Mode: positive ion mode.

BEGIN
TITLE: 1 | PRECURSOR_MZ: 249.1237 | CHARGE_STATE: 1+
	70.0652 (6) C4H8N+
	91.0546 (100) C7H7+
	105.8500 (5)
	118.1439 (5)
	120.0805 (21) C8H10N+
	158.0941 (7)
	175.0864 (14) C10H11N2O+ (loss of C3H6O2)
	181.0764 (5) C12H9N2+ (loss of CH8O3)
	203.1171 (20) C12H15N2O+ (loss of CH2O2)
	216.8927 (5)
	219.8765 (32)
	231.1124 (18) C13H15N2O2+ (loss of H2O)
END
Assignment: Ion C13H17N2O3+, likely [M+H]+ of C13H16N2O3; structure open. Elutes at 1.8 min.
Structure candidates for C13H16N2O3 [M+H]+, most likely first: 3-benzyl-6-(2-hydroxyethyl)piperazine-2,5-dione, O=C1NC(Cc2ccccc2)C(=O)NC1CCO (0.23); 5-benzyl-3-(2-hydroxypropyl)imidazolidine-2,4-dione, CC(O)CN1C(=O)NC(Cc2ccccc2)C1=O (0.09); not listed (0.68)

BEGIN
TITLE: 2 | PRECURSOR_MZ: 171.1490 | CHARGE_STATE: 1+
	55.0548 (12) C4H7+
	69.0704 (2)
	72.0449 (93) C3H6NO+ (loss of C6H13N)
	72.0810 (2)
	82.9336 (4)
	83.0859 (29) C6H11+ (loss of C3H8N2O)
	86.0968 (10) C5H12N+ (loss of C4H7NO)
	89.0713 (100) C3H9N2O+ (loss of C6H10)
	98.0967 (3)
	114.0912 (4)
	116.9661 (3)
	118.9543 (4)
	126.0913 (6) C7H12NO+ (loss of C2H7N)
	141.9703 (12)
	142.9780 (3)
	147.9574 (4)
	151.1726 (2)
	160.9883 (2)
	171.1490 (84) C9H19N2O+ precursor
END
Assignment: Ion C9H19N2O+, likely [M+H]+ of C9H18N2O; structure open. Elutes at 1.8 min.
Structure candidates for C9H18N2O [M+H]+, most likely first: 3-Cyclohexyl-1,1-dimethylurea, CN(C)C(=O)NC1CCCCC1 (0.38); not listed (0.62)

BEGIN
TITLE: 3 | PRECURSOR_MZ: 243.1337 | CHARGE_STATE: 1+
	52.0678 (2)
	84.0448 (38) C4H6NO+
	86.0968 (100) C5H12N+
	129.0656 (9) C5H9N2O2+
	141.0655 (7) C6H9N2O2+
	187.8611 (2)
	197.1284 (37) C10H17N2O2+ (loss of CH2O2)
	225.1236 (11) C11H17N2O3+ (loss of H2O)
END
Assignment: Ion C11H19N2O4+, likely [M+H]+ of C11H18N2O4; structure open. Class: Carboxylic acids and derivatives. Elutes at 1.9 min.
Structure candidates for C11H18N2O4 [M+H]+, most likely first: 3-(5-butan-2-yl-3,6-dioxopiperazin-2-yl)propanoic acid, CCC(C)C1NC(=O)C(CCC(=O)O)NC1=O (0.07); PyroglutamylIsoleucine, CCC(C)C(NC(=O)C1CCC(=O)N1)C(=O)O (0.06); Pyroglutamylleucine, CC(C)CC(NC(=O)C1CCC(=O)N1)C(=O)O (0.05); not listed (0.82)

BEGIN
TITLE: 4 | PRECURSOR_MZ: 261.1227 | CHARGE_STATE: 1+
	70.0656 (88) C4H8N+ pyrrolinium (proline/pyrrolidine immonium)
	98.0605 (25) C5H8NO+
	107.0493 (34) C7H7O+ hydroxybenzyl
	113.0712 (6) C5H9N2O+
	120.0809 (3)
	136.0756 (100) C8H10NO+ tyrosine immonium
	143.8200 (2)
	147.0443 (5) C9H7O2+
	154.0733 (9)
	155.0811 (17) C7H11N2O2+ (piece *C1N=C(O)C2CCCN2C1=O)
	183.1554 (3)
	222.1274 (10)
	233.1293 (8) C13H17N2O2+ (loss of CO)
	246.0656 (2)
	249.1228 (3)
	261.1232 (44) C14H17N2O3+ precursor
END
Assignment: Putatively cyclo(tyrosyl-prolyl) (C14H16N2O3, [M+H]+): O=C1C(Cc2ccc(O)cc2)N=C(O)C2CCCN12. (Organic acids and derivatives > Carboxylic acids and derivatives). Elutes at 1.9 min.

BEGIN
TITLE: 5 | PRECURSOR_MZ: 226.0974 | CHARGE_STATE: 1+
	50.9350 (2)
	63.9736 (2)
	86.0965 (2)
	181.0756 (18) C12H9N2+ (loss of CH3NO)
	185.1287 (4)
	198.1027 (11) C12H12N3+ (loss of CO)
	199.0872 (4) C12H11N2O+ (loss of HCN)
	226.0971 (100) C13H12N3O+ precursor
END
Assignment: Ion formula probably C13H12N3O+. Elutes at 1.9 min.

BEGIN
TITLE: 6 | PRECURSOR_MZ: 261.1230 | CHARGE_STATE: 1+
	67.0813 (2)
	70.0657 (100) C4H8N+ pyrrolinium (proline/pyrrolidine immonium)
	98.0604 (21) C5H8NO+
	107.0493 (26) C7H7O+ hydroxybenzyl
	113.0710 (3) C5H9N2O+
	119.0495 (2) C8H7O+
	120.0807 (3)
	121.0651 (2)
	136.0755 (86) C8H10NO+ tyrosine immonium
	147.0439 (5) C9H7O2+
	154.0737 (8)
	155.0812 (15) C7H11N2O2+ (piece *C1N=C(O)C2CCCN2C1=O)
	188.1067 (3) C12H14NO+ (loss of C2H3NO2)
	197.0679 (2)
	222.1312 (10)
	233.1282 (6) C13H17N2O2+ (loss of CO)
	261.1237 (42) C14H17N2O3+ precursor
END
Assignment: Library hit: cyclo(tyrosyl-prolyl); C14H16N2O3; [M+H]+; O=C1C(Cc2ccc(O)cc2)N=C(O)C2CCCN12. (Organic acids and derivatives > Carboxylic acids and derivatives). Elutes at 2.0 min.

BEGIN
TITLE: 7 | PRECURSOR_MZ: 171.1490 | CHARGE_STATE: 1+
	55.0548 (9) C4H7+
	57.0703 (2)
	69.0704 (3)
	72.0449 (90) C3H6NO+ (loss of C6H13N)
	72.0813 (3)
	82.9335 (5)
	83.0859 (28) C6H11+ (loss of C3H8N2O)
	86.0967 (8) C5H12N+ (loss of C4H7NO)
	89.0713 (100) C3H9N2O+ (loss of C6H10)
	97.0651 (2)
	98.0967 (2)
	114.0916 (4)
	118.9542 (3)
	126.0912 (5) C7H12NO+ (loss of C2H7N)
	141.9702 (11)
	142.9787 (4)
	143.1174 (2)
	147.9563 (4)
	148.9769 (4)
	156.9577 (2)
	171.1490 (78) C9H19N2O+ precursor
END
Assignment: Ion C9H19N2O+, likely [M+H]+ of C9H18N2O; structure open. Elutes at 2.0 min.
Structure candidates for C9H18N2O [M+H]+, most likely first: 3-Cyclohexyl-1,1-dimethylurea, CN(C)C(=O)NC1CCCCC1 (0.38); not listed (0.62)

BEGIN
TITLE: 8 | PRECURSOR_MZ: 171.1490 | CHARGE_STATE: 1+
	55.0550 (11) C4H7+
	69.0706 (4) C5H9+
	72.0450 (96) C3H6NO+ (loss of C6H13N)
	72.0811 (4) C4H10N+ (loss of C5H9NO)
	82.9336 (4)
	83.0860 (27) C6H11+ (loss of C3H8N2O)
	86.0969 (9) C5H12N+ (loss of C4H7NO)
	87.0560 (2)
	87.9102 (2)
	89.0714 (100) C3H9N2O+ (loss of C6H10)
	91.9860 (2)
	97.0646 (2)
	100.1123 (2)
	107.0493 (6)
	114.0917 (3)
	118.9541 (3)
	126.0920 (4) C7H12NO+ (loss of C2H7N)
	141.9703 (8)
	142.9788 (3)
	147.9575 (4)
	148.9770 (3)
	171.1491 (87) C9H19N2O+ precursor
END
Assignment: Ion C9H19N2O+, likely [M+H]+ of C9H18N2O; structure open. Elutes at 2.1 min.
Structure candidates for C9H18N2O [M+H]+, most likely first: 3-Cyclohexyl-1,1-dimethylurea, CN(C)C(=O)NC1CCCCC1 (0.37); not listed (0.63)

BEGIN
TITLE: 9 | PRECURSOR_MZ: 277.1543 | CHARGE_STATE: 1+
	72.0449 (3) C3H6NO+
	73.0401 (1) C2H5N2O+
	84.0812 (1) C5H10N+
	86.0969 (28) C5H12N+
	91.0545 (2) C7H7+
	107.0494 (33) C7H7O+
	114.0915 (8) C6H12NO+
	119.0494 (5) C8H7O+
	121.0648 (4) C8H9O+
	126.0914 (2) C7H12NO+
	135.0678 (1)
	136.0756 (100) C8H10NO+
	147.0442 (2) C9H7O2+
	148.0758 (2) C9H10NO+
	164.0708 (1) C9H10NO2+
	171.1126 (16) C8H15N2O2+
	204.1382 (11) C13H18NO+ (loss of C2H3NO2)
	232.1328 (5) C14H18NO2+ (loss of CH3NO)
	235.1685 (1)
	249.1594 (8) C14H21N2O2+ (loss of CO)
	277.1541 (11) C15H21N2O3+ precursor
END
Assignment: C15H20N2O3, seen as [M+H]+. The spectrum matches Cyclo(Tyr-Leu), CC(C)CC1NC(=O)C(Cc2ccc(O)cc2)NC1=O (MSI level 2). Regioisomers cannot be ruled out by MS2. Elutes at 2.1 min.

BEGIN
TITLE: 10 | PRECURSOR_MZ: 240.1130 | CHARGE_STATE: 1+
	137.9665 (5)
	167.1181 (5)
	181.0760 (100) C12H9N2+ (loss of C2H5NO)
	195.0914 (23) C13H11N2+ (loss of CH3NO)
	198.0232 (5)
	198.1015 (6)
	217.1101 (5)
	240.1132 (56) C14H14N3O+ precursor
END
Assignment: Ion formula C14H14N3O+; adduct and structure open. Elutes at 2.1 min.
Structure candidates for C14H13N3O [M+H]+, most likely first: NC(=O)CCc1nccc2c1[nH]c1ccccc12 (in silico) (0.12); not listed (0.88)

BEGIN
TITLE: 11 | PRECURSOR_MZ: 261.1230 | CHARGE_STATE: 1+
	70.0656 (92) C4H8N+ pyrrolinium (proline/pyrrolidine immonium)
	91.0543 (5)
	98.0604 (27) C5H8NO+
	107.0495 (28) C7H7O+ hydroxybenzyl
	113.0710 (7) C5H9N2O+
	115.9206 (5)
	119.0489 (6) C8H7O+
	121.0649 (10)
	136.0756 (100) C8H10NO+ tyrosine immonium
	138.9077 (5)
	154.0732 (9)
	155.0815 (15) C7H11N2O2+ (piece *C1N=C(O)C2CCCN2C1=O)
	188.1064 (5) C12H14NO+ (loss of C2H3NO2)
	224.8491 (13)
	261.1242 (49) C14H17N2O3+ precursor
END
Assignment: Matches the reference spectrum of cyclo(tyrosyl-prolyl). Formula C14H16N2O3, ion [M+H]+, structure O=C1C(Cc2ccc(O)cc2)N=C(O)C2CCCN12. Elutes at 2.2 min.

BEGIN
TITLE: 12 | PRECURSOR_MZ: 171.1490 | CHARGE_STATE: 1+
	55.0549 (11) C4H7+
	58.0293 (2)
	69.0704 (5) C5H9+
	72.0449 (94) C3H6NO+ (loss of C6H13N)
	72.0813 (3)
	82.9337 (2)
	83.0860 (24) C6H11+ (loss of C3H8N2O)
	86.0966 (7) C5H12N+ (loss of C4H7NO)
	89.0714 (100) C3H9N2O+ (loss of C6H10)
	97.0654 (3)
	98.0971 (2)
	114.0917 (3)
	115.0498 (3)
	116.9659 (3)
	118.9538 (2)
	126.0912 (5) C7H12NO+ (loss of C2H7N)
	141.9704 (13)
	142.9798 (3)
	147.9568 (3)
	148.9769 (4)
	156.9573 (3)
	171.1491 (85) C9H19N2O+ precursor
END
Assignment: Ion C9H19N2O+, likely [M+H]+ of C9H18N2O; structure open. Elutes at 2.4 min.
Structure candidates for C9H18N2O [M+H]+, most likely first: 3-Cyclohexyl-1,1-dimethylurea, CN(C)C(=O)NC1CCCCC1 (0.38); not listed (0.62)

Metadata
Sample origin: Bacillus subtilis
Acquired on: Q Exactive HF
Study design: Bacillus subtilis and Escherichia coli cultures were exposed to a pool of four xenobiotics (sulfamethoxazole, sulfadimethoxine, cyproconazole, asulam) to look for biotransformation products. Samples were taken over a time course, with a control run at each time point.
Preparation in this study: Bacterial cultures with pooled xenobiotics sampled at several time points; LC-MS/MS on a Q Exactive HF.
Sample: time: time point 0; method: Q Exactive HF
Study: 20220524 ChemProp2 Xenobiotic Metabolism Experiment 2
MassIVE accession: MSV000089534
